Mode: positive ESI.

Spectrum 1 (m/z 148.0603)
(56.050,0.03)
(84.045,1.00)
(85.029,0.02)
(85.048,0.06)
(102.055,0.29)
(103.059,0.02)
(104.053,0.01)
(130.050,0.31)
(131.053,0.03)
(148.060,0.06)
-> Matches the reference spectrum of glutamic acid. Formula C5H9NO4, ion [M+H]+, structure O=C(O)CCC(N)C(=O)O. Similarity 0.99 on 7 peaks. Retention 15 s.
Peak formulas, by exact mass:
56.050: C3H6N+
84.045: C4H6NO+
85.029: C4H5O2+
102.055: C4H8NO2+
130.050: C5H8NO3+
148.060: precursor

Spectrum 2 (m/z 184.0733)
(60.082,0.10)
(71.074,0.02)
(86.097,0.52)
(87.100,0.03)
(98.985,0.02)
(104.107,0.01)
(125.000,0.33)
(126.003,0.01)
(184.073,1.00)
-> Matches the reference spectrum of Phosphocholine. Formula C5H15NO4P, ion [M]+, structure C[N+](C)(C)CCOP(=O)(O)O. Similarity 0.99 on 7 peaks. Retention 16 s.
Peak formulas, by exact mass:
60.082: C3H10N+ protonated trimethylamine
86.097: C5H12N+
98.985: H4O4P+
104.107: C5H14NO+ choline
125.000: C2H6O4P+
184.073: precursor

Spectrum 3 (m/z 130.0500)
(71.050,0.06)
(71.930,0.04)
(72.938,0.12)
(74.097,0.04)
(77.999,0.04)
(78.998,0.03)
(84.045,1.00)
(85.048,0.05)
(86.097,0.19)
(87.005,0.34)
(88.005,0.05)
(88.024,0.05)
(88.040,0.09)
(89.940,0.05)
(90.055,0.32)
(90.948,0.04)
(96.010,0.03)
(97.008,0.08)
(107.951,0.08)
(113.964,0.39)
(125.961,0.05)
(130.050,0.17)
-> The ion is C5H8NO3+. May be an in-source fragment. Retention 37 s.
Peak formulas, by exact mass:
71.050: C4H7O+
84.045: C4H6NO+
88.040: C3H6NO2+
130.050: precursor

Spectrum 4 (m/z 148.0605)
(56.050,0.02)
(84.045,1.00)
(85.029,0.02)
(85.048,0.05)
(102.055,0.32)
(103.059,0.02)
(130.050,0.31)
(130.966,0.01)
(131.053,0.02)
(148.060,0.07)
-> Neutral formula C5H9NO4 ([M+H]+); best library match glutamic acid, SMILES NC(CCC(=O)O)C(=O)O. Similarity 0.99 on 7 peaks. Retention 38 s.
Peak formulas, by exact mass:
56.050: C3H6N+
84.045: C4H6NO+
85.029: C4H5O2+
102.055: C4H8NO2+
130.050: C5H8NO3+
148.060: precursor

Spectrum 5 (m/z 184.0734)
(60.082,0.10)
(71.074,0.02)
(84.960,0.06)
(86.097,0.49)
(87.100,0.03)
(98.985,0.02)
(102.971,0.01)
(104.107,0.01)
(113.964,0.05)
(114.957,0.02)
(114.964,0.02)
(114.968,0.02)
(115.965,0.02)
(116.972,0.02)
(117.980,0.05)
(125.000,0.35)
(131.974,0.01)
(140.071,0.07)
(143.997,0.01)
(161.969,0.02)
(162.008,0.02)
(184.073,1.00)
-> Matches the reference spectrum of Phosphocholine. Formula C5H14NO4P, ion [M+H]+, structure C(COP(=O)([O-])O)[N+](C)(C)C. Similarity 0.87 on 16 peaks. Retention 38 s.
Peak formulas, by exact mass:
60.082: C3H10N+ protonated trimethylamine
86.097: C5H12N+
98.985: H4O4P+
125.000: C2H6O4P+
184.073: precursor

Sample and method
Organism: Homo sapiens
MS platform: Q Exactive
Study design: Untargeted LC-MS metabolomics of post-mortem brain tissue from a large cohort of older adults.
Material: brain tissue
Project: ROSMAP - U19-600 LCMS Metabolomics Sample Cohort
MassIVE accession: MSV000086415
